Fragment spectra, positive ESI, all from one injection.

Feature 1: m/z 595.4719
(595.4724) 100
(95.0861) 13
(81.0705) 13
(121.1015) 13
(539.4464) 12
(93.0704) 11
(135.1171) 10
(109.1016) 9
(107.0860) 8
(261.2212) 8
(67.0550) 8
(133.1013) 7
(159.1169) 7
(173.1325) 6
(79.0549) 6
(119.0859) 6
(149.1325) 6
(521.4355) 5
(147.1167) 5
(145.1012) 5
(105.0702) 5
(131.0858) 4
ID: Ion formula C39H63O4+; adduct and structure open. Confidence 1.00. RT 7.6 min.
Fragment ions: 595.4724 precursor; 539.4464 C36H59O3+ (C3H4O lost); 521.4355 C36H57O2+ (C3H6O2 lost); 261.2212 C18H29O+; 173.1325 C13H17+; 159.1169 C12H15+; 149.1325 C11H17+; 147.1167 C11H15+; 145.1012 C11H13+; 135.1171 C10H15+; 133.1013 C10H13+; 131.0858 C10H11+; 121.1015 C9H13+; 119.0859 C9H11+; 109.1016 C8H13+; 107.0860 C8H11+; 105.0702 C8H9+; 95.0861 C7H11+; 93.0704 C7H9+; 81.0705 C6H9+; 79.0549 C6H7+; 67.0550 C5H7+

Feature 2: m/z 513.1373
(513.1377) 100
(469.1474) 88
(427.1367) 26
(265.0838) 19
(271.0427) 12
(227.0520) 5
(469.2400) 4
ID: Likely formula C24H26O11 ([M+Na]+, ion C24H26NaO11+). Confidence 0.99. RT 6.2 min.
Fragment ions: 513.1377 precursor; 469.1474 C23H26NaO9+ (CO2 lost); 427.1367 C21H24NaO8+ (C3H2O3 lost); 271.0427 C9H12NaO8+; 265.0838 C15H14NaO3+; 227.0520 C8H12NaO6+

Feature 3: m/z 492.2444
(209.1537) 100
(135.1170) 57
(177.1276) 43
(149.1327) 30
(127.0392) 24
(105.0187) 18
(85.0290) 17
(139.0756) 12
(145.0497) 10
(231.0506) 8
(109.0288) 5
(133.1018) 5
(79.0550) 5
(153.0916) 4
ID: Likely formula C22H34O11 ([M+NH4]+, ion C22H38NO11+). Confidence 1.00. RT 6.0 min.
Fragment ions: 231.0506 C9H11O7+; 209.1537 C13H21O2+; 177.1276 C12H17O+; 153.0916 C9H13O2+; 149.1327 C11H17+; 145.0497 C6H9O4+; 139.0756 C8H11O2+; 135.1170 C10H15+; 133.1018 C10H13+; 127.0392 C6H7O3+; 109.0288 C6H5O2+; 105.0187 C3H5O4+; 85.0290 C4H5O2+; 79.0550 C6H7+
Possible structures for C22H34O11 [M+NH4]+ (probability): 0.15 CCC=CCC1C(CC(=O)OC)CCC1OC1OC(COC(=O)CC(=O)O)C(O)C(O)C1O (in silico); 0.85 something else

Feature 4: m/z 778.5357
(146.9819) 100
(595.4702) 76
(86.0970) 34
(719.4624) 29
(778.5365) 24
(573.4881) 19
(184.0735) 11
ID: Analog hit: PC 34:1 | [M+Na]+ | delta -4.0313 | -H4. Ion C42H78NNaO8P+, neutral C42H78NO8P. Most simply four fewer hydrogens (two more double bonds or rings), position undetermined. The scaffold is a hypothesis. RT 7.8 min.
Fragment ions: 778.5365 precursor; 719.4624 C39H69NaO8P+ (C3H9N lost); 146.9819 C2H5NaO4P+; 86.0970 C5H12N+

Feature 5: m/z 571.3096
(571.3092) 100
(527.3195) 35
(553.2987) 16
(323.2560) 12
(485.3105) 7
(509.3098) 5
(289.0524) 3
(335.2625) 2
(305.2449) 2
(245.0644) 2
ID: Likely formula C27H48O11 ([M+Na]+, ion C27H48NaO11+). Confidence 0.98. RT 6.3 min.
Fragment ions: 571.3092 precursor; 553.2987 C27H46NaO10+ (H2O lost); 527.3195 C26H48NaO9+ (CO2 lost); 509.3098 C26H46NaO8+ (CH2O3 lost); 485.3105 C24H46NaO8+ (C3H2O3 lost); 323.2560 C18H36NaO3+; 305.2449 C18H34NaO2+; 289.0524 C9H14NaO9+; 245.0644 C8H14NaO7+

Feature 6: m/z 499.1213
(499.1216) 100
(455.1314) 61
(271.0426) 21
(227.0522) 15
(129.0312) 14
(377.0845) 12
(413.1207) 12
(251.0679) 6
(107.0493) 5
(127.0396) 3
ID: Likely formula C23H24O11 ([M+Na]+, ion C23H24NaO11+). Confidence 0.97. RT 6.2 min.
Fragment ions: 499.1216 precursor; 455.1314 C22H24NaO9+ (CO2 lost); 413.1207 C20H22NaO8+ (C3H2O3 lost); 377.0845 C16H18NaO9+; 271.0426 C9H12NaO8+; 251.0679 C14H12NaO3+; 227.0522 C8H12NaO6+; 129.0312 C7H6NaO+; 127.0396 C6H7O3+; 107.0493 C7H7O+
Possible structures for C23H24O11 [M+Na]+ (probability): 0.20 O=C(O)CC(=O)OCC1OC(Oc2ccccc2COC(=O)c2ccccc2)C(O)C(O)C1O (in silico); 0.80 something else

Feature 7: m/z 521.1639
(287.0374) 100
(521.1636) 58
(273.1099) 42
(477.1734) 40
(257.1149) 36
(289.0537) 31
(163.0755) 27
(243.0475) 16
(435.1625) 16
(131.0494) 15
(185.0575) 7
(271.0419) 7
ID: Likely formula C23H30O12 ([M+Na]+, ion C23H30NaO12+). Confidence 0.97. RT 6.1 min.
Fragment ions: 521.1636 precursor; 477.1734 C22H30NaO10+ (CO2 lost); 435.1625 C20H28NaO9+ (C3H2O3 lost); 289.0537 C9H14NaO9+; 287.0374 C9H12NaO9+; 273.1099 C14H18NaO4+; 271.0419 C9H12NaO8+; 257.1149 C14H18NaO3+; 243.0475 C8H12NaO7+; 185.0575 C10H10NaO2+; 163.0755 C10H11O2+; 131.0494 C9H7O+

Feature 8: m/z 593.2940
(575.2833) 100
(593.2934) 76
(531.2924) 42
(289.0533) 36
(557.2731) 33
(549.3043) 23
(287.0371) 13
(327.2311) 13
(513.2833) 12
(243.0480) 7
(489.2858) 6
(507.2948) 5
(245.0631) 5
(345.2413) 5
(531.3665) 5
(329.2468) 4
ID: Likely formula C29H46O11 ([M+Na]+, ion C29H46NaO11+). Likely class: Prenol lipids. Confidence 0.91. RT 6.1 min.
Fragment ions: 593.2934 precursor; 575.2833 C29H44NaO10+ (H2O lost); 549.3043 C28H46NaO9+ (CO2 lost); 531.2924 C28H44NaO8+ (CH2O3 lost); 513.2833 C28H42NaO7+ (CH4O4 lost); 507.2948 C26H44NaO8+ (C3H2O3 lost); 489.2858 C28H41O7+; 289.0533 C9H14NaO9+; 287.0371 C9H12NaO9+; 245.0631 C8H14NaO7+; 243.0480 C8H12NaO7+

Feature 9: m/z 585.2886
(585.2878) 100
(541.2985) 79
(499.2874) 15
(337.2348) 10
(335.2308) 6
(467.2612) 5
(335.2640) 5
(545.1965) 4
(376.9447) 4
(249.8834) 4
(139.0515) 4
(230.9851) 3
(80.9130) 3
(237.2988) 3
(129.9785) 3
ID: Likely formula C27H46O12 ([M+Na]+, ion C27H46NaO12+). Confidence 0.93. RT 6.0 min.
Fragment ions: 585.2878 precursor; 541.2985 C26H46NaO10+ (CO2 lost); 499.2874 C24H44NaO9+ (C3H2O3 lost); 467.2612 C23H40NaO8+; 337.2348 C18H34NaO4+

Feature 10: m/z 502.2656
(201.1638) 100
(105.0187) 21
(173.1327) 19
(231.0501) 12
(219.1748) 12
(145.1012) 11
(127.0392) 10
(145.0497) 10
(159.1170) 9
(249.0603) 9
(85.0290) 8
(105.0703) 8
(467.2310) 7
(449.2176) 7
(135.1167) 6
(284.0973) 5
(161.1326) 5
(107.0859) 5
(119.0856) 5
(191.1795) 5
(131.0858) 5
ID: Likely formula C24H36O10 ([M+NH4]+, ion C24H40NO10+). Likely class: Prenol lipids. Confidence 0.96. RT 6.2 min.
Fragment ions: 449.2176 C24H33O8+ (2 H2O + NH3 lost); 284.0973 C9H18NO9+; 249.0603 C9H13O8+; 231.0501 C9H11O7+; 219.1748 C15H23O+; 201.1638 C15H21+; 191.1795 C14H23+; 173.1327 C13H17+; 161.1326 C12H17+; 159.1170 C12H15+; 145.1012 C11H13+; 145.0497 C6H9O4+; 135.1167 C10H15+; 131.0858 C10H11+; 127.0392 C6H7O3+; 119.0856 C9H11+; 107.0859 C8H11+; 105.0703 C8H9+; 105.0187 C3H5O4+; 85.0290 C4H5O2+

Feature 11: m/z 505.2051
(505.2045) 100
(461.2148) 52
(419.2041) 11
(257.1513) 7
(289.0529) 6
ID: Likely formula C24H34O10 ([M+Na]+, ion C24H34NaO10+). Likely class: Prenol lipids. Confidence 0.97. RT 6.0 min.
Fragment ions: 505.2045 precursor; 461.2148 C23H34NaO8+ (CO2 lost); 419.2041 C21H32NaO7+ (C3H2O3 lost); 289.0529 C9H14NaO9+; 257.1513 C15H22NaO2+

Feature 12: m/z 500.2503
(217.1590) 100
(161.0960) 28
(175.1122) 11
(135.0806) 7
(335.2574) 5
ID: Likely formula C24H34O10 ([M+NH4]+, ion C24H38NO10+). Likely class: Prenol lipids. Confidence 0.98. RT 6.4 min.
Fragment ions: 335.2574 C21H35O3+; 217.1590 C15H21O+; 175.1122 C12H15O+; 161.0960 C11H13O+; 135.0806 C9H11O+

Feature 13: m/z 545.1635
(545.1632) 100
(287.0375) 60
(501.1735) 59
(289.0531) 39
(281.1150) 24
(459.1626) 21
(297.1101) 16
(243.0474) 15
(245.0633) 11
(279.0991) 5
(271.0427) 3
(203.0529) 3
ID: Likely formula C25H30O12 ([M+Na]+, ion C25H30NaO12+). Confidence 0.99. RT 6.1 min.
Fragment ions: 545.1632 precursor; 501.1735 C24H30NaO10+ (CO2 lost); 459.1626 C22H28NaO9+ (C3H2O3 lost); 297.1101 C16H18NaO4+; 289.0531 C9H14NaO9+; 287.0375 C9H12NaO9+; 281.1150 C16H18NaO3+; 279.0991 C16H16NaO3+; 271.0427 C9H12NaO8+; 245.0633 C8H14NaO7+; 243.0474 C8H12NaO7+; 203.0529 C6H12NaO6+
Possible structures for C25H30O12 [M+Na]+ (probability): 0.13 COc1ccc(C2=COC3CC(OC4OC(COC(=O)CC(=O)O)C(O)C(O)C4O)CCC3C2=O)cc1; 0.03 CC=C1C(=O)OC2C1CCC(C)=C1C(=O)C=C(COC3OC(COC(=O)CC(=O)O)C(O)C(O)C3O)C12 (in silico); 0.84 something else

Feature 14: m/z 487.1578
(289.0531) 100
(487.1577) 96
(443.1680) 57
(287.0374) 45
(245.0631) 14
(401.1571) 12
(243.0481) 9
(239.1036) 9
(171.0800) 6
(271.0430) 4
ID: Likely formula C23H28O10 ([M+Na]+, ion C23H28NaO10+). Confidence 0.97. RT 6.0 min.
Fragment ions: 487.1577 precursor; 443.1680 C22H28NaO8+ (CO2 lost); 401.1571 C20H26NaO7+ (C3H2O3 lost); 289.0531 C9H14NaO9+; 287.0374 C9H12NaO9+; 271.0430 C9H12NaO8+; 245.0631 C8H14NaO7+; 243.0481 C8H12NaO7+; 239.1036 C14H16NaO2+; 171.0800 C12H11O+

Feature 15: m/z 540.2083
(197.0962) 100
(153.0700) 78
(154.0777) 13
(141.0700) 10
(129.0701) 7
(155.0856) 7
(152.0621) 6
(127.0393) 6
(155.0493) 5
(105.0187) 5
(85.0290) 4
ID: Likely formula C25H30O12 ([M+NH4]+, ion C25H34NO12+). Another ion of the same compound would help confirm this. Confidence 0.92. RT 6.1 min.
Fragment ions: 197.0962 C14H13O+; 155.0856 C12H11+; 155.0493 C11H7O+; 154.0777 C12H10+•; 153.0700 C12H9+; 141.0700 C11H9+; 129.0701 C10H9+; 127.0393 C6H7O3+; 105.0187 C3H5O4+; 85.0290 C4H5O2+

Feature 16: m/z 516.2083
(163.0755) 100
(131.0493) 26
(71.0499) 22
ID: Likely formula C23H30O12 ([M+NH4]+, ion C23H34NO12+). Another ion of the same compound would help confirm this. Confidence 0.91. RT 6.1 min.
Fragment ions: 163.0755 C10H11O2+; 131.0493 C9H7O+; 71.0499 C4H7O+

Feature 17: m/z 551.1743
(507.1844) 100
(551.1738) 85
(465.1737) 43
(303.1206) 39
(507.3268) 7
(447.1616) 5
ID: Likely formula C24H32O13 ([M+Na]+, ion C24H32NaO13+). Confidence 0.95. RT 6.1 min.
Fragment ions: 551.1738 precursor; 507.1844 C23H32NaO11+ (CO2 lost); 465.1737 C21H30NaO10+ (C3H2O3 lost); 447.1616 C21H28NaO9+; 303.1206 C15H20NaO5+

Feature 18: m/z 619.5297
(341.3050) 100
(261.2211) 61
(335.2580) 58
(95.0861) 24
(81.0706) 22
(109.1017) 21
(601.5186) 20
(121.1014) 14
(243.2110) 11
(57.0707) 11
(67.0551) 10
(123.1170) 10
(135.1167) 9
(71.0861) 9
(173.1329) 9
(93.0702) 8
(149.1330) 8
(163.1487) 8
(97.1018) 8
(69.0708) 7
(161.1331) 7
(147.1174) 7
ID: Likely formula C39H70O5 ([M+H]+, ion C39H71O5+). Likely class: Glycerolipids. Confidence 0.99. RT 7.5 min.
Fragment ions: 601.5186 C39H69O4+ (H2O lost); 341.3050 C21H41O3+; 335.2580 C21H35O3+; 261.2211 C18H29O+; 243.2110 C18H27+; 173.1329 C13H17+; 163.1487 C12H19+; 161.1331 C12H17+; 149.1330 C11H17+; 147.1174 C11H15+; 135.1167 C10H15+; 123.1170 C9H15+; 121.1014 C9H13+; 109.1017 C8H13+; 97.1018 C7H13+; 95.0861 C7H11+; 93.0702 C7H9+; 81.0706 C6H9+; 71.0861 C5H11+; 69.0708 C5H9+; 67.0551 C5H7+; 57.0707 C4H9+

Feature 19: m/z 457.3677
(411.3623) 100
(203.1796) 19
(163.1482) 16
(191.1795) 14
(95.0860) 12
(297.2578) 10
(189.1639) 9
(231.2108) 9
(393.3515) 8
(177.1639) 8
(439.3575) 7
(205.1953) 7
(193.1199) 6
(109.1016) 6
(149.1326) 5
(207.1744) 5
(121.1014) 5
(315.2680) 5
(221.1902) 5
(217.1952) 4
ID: Likely formula C30H48O3 ([M+H]+, ion C30H49O3+). Likely class: Prenol lipids. Confidence 0.98. RT 7.8 min.
Fragment ions: 439.3575 C30H47O2+ (H2O lost); 411.3623 C29H47O+ (CH2O2 lost); 393.3515 C29H45+ (CH2O2 + H2O lost); 315.2680 C22H35O+; 297.2578 C22H33+; 231.2108 C17H27+; 221.1902 C15H25O+; 217.1952 C16H25+; 207.1744 C14H23O+; 205.1953 C15H25+; 203.1796 C15H23+; 191.1795 C14H23+; 189.1639 C14H21+; 177.1639 C13H21+; 163.1482 C12H19+; 149.1326 C11H17+; 121.1014 C9H13+; 109.1016 C8H13+; 95.0860 C7H11+
Possible structures for C30H48O3 [M+H]+ (probability): 0.14 Ursolic acid, CC1CCC2(C(=O)O)CCC3(C)C(=CCC4C5(C)CCC(O)C(C)(C)C5CCC43C)C2C1C; 0.11 CC(C)C1CCC2(C(=O)O)CCC3(C)C(CCC4C5(C)CCC(=O)C(C)(C)C5CCC43C)C12; 0.08 Oleanolic acid, CC1(C)CCC2(C(=O)O)CCC3(C)C(=CCC4C5(C)CCC(O)C(C)(C)C5CCC43C)C2C1; 0.04 Bacosine, C=C(C)C1CCC2(C)CCC3(C(=O)O)C(CCC4C5(C)CCC(O)C(C)(C)C5CCC43C)C12; 0.04 28-oxoallobetulin, CC1(C)CCC23CCC4(C)C(CCC5C6(C)CCC(O)C(C)(C)C6CCC54C)C2C1OC3=O; 0.59 something else

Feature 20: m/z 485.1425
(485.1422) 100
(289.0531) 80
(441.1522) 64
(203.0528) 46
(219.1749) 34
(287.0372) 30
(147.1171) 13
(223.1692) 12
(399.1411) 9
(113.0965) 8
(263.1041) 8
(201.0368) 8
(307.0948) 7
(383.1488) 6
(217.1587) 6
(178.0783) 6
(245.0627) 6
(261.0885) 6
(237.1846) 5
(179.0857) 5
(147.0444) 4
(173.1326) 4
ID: Likely formula C23H26O10 ([M+Na]+, ion C23H26NaO10+). Confidence 0.95. RT 6.0 min.
Fragment ions: 485.1422 precursor; 441.1522 C22H26NaO8+ (CO2 lost); 399.1411 C20H24NaO7+ (C3H2O3 lost); 307.0948 C17H16NaO4+; 289.0531 C9H14NaO9+; 287.0372 C9H12NaO9+; 263.1041 C16H16NaO2+; 261.0885 C16H14NaO2+; 245.0627 C8H14NaO7+; 219.1749 C15H23O+; 217.1587 C15H21O+; 203.0528 C6H12NaO6+; 201.0368 C6H10NaO6+; 179.0857 C14H11+; 173.1326 C13H17+; 147.1171 C11H15+; 147.0444 C9H7O2+; 113.0965 C7H13O+

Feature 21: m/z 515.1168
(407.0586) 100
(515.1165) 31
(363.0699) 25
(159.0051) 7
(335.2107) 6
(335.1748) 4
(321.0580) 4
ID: Likely formula C23H24O12 ([M+Na]+, ion C23H24NaO12+). Confidence 0.93. RT 6.3 min.
Fragment ions: 515.1165 precursor; 407.0586 C16H16NaO11+; 321.0580 C13H14NaO8+; 159.0051 C7H4NaO3+

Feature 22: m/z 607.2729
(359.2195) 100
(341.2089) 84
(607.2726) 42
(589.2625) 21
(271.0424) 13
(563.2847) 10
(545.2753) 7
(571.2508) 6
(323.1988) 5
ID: Likely formula C29H44O12 ([M+Na]+, ion C29H44NaO12+). Confidence 0.96. RT 6.1 min.
Fragment ions: 607.2726 precursor; 589.2625 C29H42NaO11+ (H2O lost); 563.2847 C28H44NaO10+ (CO2 lost); 545.2753 C28H42NaO9+ (CH2O3 lost); 359.2195 C20H32NaO4+; 341.2089 C20H30NaO3+; 323.1988 C20H28NaO2+; 271.0424 C9H12NaO8+

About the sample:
Species: Coreopsis lanceolata
Instrument: Orbitrap Fusion
Setting: botanical garden, adult live plants
Material: leaf
Title: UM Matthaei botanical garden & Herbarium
Keywords: Plant peptides
